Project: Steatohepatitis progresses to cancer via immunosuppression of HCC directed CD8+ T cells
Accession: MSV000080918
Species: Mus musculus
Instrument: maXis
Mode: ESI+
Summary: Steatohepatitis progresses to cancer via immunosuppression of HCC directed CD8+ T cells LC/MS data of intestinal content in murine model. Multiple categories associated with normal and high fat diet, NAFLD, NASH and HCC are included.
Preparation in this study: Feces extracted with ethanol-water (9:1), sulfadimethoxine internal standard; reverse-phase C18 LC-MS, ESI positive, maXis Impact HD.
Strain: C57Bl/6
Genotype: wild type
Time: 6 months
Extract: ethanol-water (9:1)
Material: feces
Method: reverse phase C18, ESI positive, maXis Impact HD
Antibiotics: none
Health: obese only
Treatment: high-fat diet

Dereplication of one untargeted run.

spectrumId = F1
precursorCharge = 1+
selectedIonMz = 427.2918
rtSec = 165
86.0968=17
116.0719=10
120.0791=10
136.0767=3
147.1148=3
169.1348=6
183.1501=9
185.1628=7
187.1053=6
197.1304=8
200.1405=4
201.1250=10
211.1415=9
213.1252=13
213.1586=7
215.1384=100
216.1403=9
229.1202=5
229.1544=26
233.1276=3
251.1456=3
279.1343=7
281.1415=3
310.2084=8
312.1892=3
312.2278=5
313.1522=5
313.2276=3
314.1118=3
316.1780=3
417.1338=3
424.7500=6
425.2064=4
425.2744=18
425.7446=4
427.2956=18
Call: Ion C21H39N4O5+, likely [M+H]+ of C21H38N4O5; structure open. Class: Polypeptides. (p = 0.95).
Ranked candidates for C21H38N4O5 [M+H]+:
- CC(C)CC(NC(=O)C(N)C(C)C)C(=O)N1CCCC1C(=O)NC(C(=O)O)C(C)C: 0.08
- CCC(C)C(NC(=O)C(N)C(C)C)C(=O)N1CCCC1C(=O)NC(C(=O)O)C(C)C (in silico): 0.05
- CC(C)CC(N)C(=O)NC(C(=O)N1CCCC1C(=O)NC(C(=O)O)C(C)C)C(C)C (in silico): 0.04
- CCC(C)C(N)C(=O)NC(C(=O)N1CCCC1C(=O)NC(C(=O)O)C(C)C)C(C)C (in silico): 0.03
- not listed: 0.80
Fragment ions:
- 86.0968 C5H12N+
- 183.1501 C10H19N2O+
- 211.1415 C6H19N4O4+
- 215.1384 C10H19N2O3+
- 229.1544 C11H21N2O3+
- 312.2278 C16H30N3O3+
- 313.1522 C13H21N4O5+
- 427.2956 precursor

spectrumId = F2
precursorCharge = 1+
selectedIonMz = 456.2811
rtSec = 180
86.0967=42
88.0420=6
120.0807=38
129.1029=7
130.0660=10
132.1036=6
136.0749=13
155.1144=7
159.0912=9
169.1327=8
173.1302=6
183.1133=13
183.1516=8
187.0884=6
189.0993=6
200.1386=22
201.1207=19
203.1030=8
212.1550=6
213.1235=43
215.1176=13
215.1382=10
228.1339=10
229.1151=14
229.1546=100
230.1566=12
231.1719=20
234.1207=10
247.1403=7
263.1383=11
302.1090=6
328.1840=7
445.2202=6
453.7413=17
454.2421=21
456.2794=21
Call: Ion C21H38N5O6+, likely [M+H]+ of C21H37N5O6; structure open. (p = 0.94).
Fragment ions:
- 86.0967 C5H12N+
- 120.0807 C8H10N+
- 129.1029 C6H13N2O+
- 130.0660 C9H8N+
- 136.0749 C6H8N4+•
- 159.0912 C10H11N2+
- 183.1133 C9H15N2O2+
- 189.0993 C6H13N4O3+
- 203.1030 C8H15N2O4+
- 213.1235 C10H17N2O3+
- 215.1176 C13H15N2O+
- 228.1339 C10H18N3O3+
- 229.1151 C5H17N4O6+
- 229.1546 C11H21N2O3+
- 234.1207 C7H16N5O4+
- 247.1403 C9H19N4O4+
- 302.1090 C10H16N5O6+
- 456.2794 precursor

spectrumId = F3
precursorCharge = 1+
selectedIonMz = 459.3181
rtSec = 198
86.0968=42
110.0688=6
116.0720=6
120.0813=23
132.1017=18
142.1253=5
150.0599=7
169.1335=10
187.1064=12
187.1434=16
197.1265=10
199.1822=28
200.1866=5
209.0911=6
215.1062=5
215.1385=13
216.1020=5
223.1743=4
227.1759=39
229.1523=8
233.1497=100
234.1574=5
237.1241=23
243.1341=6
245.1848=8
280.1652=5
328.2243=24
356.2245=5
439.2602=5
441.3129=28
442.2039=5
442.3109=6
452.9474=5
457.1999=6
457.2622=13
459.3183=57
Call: Ion C22H43N4O6+, likely [M+H]+ of C22H42N4O6; structure open. Class: Polypeptides. (p = 0.91).
Fragment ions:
- 86.0968 C5H12N+
- 120.0813 C8H10N+
- 132.1017 C6H14NO2+
- 169.1335 C9H17N2O+
- 215.1062 C14H15O2+
- 215.1385 C10H19N2O3+
- 216.1020 C13H14NO2+
- 227.1759 C12H23N2O2+
- 233.1497 C10H21N2O4+
- 237.1241 C12H17N2O3+
- 243.1341 C11H19N2O4+
- 328.2243 C16H30N3O4+
- 459.3183 precursor

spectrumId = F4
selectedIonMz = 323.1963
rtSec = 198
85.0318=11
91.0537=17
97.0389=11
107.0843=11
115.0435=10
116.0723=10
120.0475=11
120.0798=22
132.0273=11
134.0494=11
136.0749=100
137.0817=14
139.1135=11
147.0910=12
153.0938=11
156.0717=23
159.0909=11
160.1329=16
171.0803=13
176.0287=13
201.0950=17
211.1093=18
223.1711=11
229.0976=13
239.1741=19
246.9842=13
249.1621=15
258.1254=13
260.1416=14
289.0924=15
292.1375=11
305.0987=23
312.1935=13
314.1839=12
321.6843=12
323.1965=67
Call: Unknown.

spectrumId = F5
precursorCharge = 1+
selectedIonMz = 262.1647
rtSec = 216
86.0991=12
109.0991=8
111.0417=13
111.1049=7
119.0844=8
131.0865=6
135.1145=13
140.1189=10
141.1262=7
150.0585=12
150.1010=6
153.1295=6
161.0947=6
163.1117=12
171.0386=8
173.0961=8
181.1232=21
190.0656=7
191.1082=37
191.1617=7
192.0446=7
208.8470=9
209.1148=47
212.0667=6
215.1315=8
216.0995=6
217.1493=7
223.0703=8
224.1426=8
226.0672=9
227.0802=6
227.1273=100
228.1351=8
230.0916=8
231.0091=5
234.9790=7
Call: The ion is C12H24NO5+. (p = 0.98).
Fragment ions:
- 131.0865 C10H11+
- 163.1117 C11H15O+ (CH9NO4 lost)
- 173.0961 C12H13O+ (H11NO4 lost)
- 181.1232 C11H17O2+ (CH7NO3 lost)
- 227.1273 C12H19O4+ (H2O + NH3 lost)

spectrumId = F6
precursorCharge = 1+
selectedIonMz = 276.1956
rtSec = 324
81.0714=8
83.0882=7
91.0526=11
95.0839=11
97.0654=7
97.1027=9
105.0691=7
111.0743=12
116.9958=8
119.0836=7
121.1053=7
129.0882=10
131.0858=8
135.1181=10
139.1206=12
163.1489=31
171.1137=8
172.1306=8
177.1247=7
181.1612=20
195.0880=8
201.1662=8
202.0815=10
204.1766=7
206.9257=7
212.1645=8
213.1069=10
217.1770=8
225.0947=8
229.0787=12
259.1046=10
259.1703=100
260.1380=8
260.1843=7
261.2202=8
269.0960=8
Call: The ion is C17H26NO2+. (p = 0.99).
Fragment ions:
- 97.0654 C6H9O+
- 105.0691 C8H9+
- 131.0858 C10H11+
- 163.1489 C12H19+
- 212.1645 C12H22NO2+ (C5H4 lost)
- 259.1703 C17H23O2+ (NH3 lost)

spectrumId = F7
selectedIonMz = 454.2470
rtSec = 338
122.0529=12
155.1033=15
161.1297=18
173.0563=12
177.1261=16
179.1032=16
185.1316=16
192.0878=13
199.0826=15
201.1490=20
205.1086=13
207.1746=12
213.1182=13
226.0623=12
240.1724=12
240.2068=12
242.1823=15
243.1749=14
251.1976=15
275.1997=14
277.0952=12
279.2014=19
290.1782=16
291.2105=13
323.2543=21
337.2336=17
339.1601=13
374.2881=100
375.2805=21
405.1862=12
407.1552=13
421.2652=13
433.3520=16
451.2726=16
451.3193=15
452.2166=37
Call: No annotation.

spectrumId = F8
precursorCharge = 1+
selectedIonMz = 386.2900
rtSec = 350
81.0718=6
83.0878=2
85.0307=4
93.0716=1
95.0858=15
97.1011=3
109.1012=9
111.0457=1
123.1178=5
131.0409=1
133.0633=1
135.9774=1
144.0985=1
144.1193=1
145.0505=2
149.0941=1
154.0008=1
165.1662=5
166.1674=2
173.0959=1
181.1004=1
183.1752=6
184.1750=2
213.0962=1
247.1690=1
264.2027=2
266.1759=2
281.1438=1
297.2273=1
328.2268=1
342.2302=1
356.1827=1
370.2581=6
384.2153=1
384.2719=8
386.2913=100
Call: The ion is C21H40NO5+. (p = 0.91).
Fragment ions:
- 95.0858 C7H11+
- 97.1011 C7H13+
- 109.1012 C8H13+
- 123.1178 C9H15+
- 145.0505 C6H9O4+
- 173.0959 C12H13O+
- 183.1752 C12H23O+
- 370.2581 C20H36NO5+ (CH4 lost)
- 386.2913 precursor

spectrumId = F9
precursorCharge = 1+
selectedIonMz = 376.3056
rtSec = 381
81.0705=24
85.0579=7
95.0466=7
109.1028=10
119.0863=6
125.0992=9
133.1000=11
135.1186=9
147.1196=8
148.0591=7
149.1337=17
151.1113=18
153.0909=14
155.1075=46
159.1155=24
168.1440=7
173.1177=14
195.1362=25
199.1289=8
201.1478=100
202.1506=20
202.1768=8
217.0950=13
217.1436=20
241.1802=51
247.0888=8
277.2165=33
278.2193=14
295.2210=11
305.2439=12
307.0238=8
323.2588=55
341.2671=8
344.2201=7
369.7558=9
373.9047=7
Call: The ion is C20H42NO5+. (p = 0.97).
Fragment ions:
- 81.0705 C6H9+
- 119.0863 C9H11+
- 149.1337 C11H17+
- 151.1113 C10H15O+
- 153.0909 C9H13O2+
- 155.1075 C9H15O2+
- 173.1177 C9H17O3+
- 201.1478 C11H21O3+
- 217.1436 C11H21O4+
- 277.2165 C18H29O2+ (C2H13NO3 lost)
- 323.2588 C20H35O3+ (2 H2O + NH3 lost)

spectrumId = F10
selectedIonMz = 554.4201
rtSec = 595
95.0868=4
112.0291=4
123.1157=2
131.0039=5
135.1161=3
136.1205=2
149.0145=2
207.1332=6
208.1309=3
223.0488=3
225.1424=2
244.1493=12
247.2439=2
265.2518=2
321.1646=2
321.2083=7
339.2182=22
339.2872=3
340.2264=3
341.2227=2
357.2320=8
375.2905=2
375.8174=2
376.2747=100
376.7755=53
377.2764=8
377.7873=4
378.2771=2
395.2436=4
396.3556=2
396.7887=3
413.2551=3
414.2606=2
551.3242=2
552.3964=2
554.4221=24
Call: Not annotated.

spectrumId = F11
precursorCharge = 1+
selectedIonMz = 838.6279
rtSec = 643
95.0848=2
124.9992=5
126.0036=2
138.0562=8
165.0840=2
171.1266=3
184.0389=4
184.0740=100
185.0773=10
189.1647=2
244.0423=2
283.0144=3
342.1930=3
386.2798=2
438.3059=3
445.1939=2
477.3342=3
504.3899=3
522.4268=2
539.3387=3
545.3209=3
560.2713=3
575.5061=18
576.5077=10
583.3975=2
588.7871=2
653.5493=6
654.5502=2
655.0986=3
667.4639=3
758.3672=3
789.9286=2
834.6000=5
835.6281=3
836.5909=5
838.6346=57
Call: phosphatidylcholine; PC 40:4; C48H88NO8P; [M+H]+. Sum composition; the individual chains are not resolved.
Fragment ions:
- 124.9992 C2H6O4P+
- 138.0562 C7H8NO2+
- 184.0740 C5H15NO4P+
- 575.5061 C37H67O4+
- 838.6346 precursor
